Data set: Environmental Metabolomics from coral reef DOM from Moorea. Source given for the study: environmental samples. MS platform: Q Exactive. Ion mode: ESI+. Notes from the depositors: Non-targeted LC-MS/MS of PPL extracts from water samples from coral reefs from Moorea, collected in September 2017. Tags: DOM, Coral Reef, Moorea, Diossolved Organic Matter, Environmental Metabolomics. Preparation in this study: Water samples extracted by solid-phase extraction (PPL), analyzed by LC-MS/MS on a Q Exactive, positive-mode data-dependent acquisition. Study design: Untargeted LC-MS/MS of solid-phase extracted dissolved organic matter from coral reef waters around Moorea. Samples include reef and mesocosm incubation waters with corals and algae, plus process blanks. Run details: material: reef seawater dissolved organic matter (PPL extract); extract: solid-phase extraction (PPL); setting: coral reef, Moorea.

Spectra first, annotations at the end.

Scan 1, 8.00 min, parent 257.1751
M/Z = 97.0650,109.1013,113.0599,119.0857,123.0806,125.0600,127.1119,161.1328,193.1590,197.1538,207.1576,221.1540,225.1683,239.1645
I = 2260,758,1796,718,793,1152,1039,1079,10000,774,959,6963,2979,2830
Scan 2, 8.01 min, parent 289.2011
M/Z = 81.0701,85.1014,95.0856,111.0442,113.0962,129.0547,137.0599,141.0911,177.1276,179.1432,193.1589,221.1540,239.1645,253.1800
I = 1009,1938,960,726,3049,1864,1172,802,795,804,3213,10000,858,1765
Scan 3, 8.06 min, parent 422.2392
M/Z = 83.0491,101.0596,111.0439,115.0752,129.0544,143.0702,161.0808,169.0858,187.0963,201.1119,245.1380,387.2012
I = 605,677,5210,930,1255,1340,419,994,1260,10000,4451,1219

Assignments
1 (257.1751): The ion is C14H25O4+.
Peak formulas, by exact mass: m/z 97.0650 C6H9O+; m/z 109.1013 C8H13+; m/z 113.0599 C6H9O2+; m/z 119.0857 C9H11+; m/z 123.0806 C8H11O+; m/z 125.0600 C7H9O2+; m/z 127.1119 C8H15O+; m/z 161.1328 C12H17+ (loss of C2H8O4); m/z 193.1590 C13H21O+ (loss of CH2O2 + H2O); m/z 197.1538 C12H21O2+ (loss of C2H4O2); m/z 221.1540 C14H21O2+ (loss of 2 H2O); m/z 239.1645 C14H23O3+ (loss of H2O)
2 (289.2011): C15H29O5+; most likely C15H28O5 as [M+H]+. No structure assigned.
Peak formulas, by exact mass: m/z 81.0701 C6H9+; m/z 85.1014 C6H13+; m/z 95.0856 C7H11+; m/z 111.0442 C6H7O2+; m/z 113.0962 C7H13O+; m/z 129.0547 C6H9O3+; m/z 137.0599 C8H9O2+; m/z 141.0911 C8H13O2+; m/z 177.1276 C12H17O+; m/z 179.1432 C12H19O+; m/z 193.1589 C13H21O+ (loss of C2H8O4); m/z 221.1540 C14H21O2+ (loss of CH8O3); m/z 239.1645 C14H23O3+ (loss of CH6O2); m/z 253.1800 C15H25O3+ (loss of 2 H2O)
3 (422.2392): C19H36NO9+; most likely C19H32O9 as [M+NH4]+. No structure assigned.
Peak formulas, by exact mass: m/z 83.0491 C5H7O+; m/z 101.0596 C5H9O2+; m/z 111.0439 C6H7O2+; m/z 115.0752 C6H11O2+; m/z 129.0544 C6H9O3+; m/z 143.0702 C7H11O3+; m/z 161.0808 C7H13O4+; m/z 169.0858 C9H13O3+; m/z 187.0963 C9H15O4+; m/z 201.1119 C10H17O4+; m/z 245.1380 C12H21O5+; m/z 387.2012 C19H31O8+ (loss of H2O + NH3)
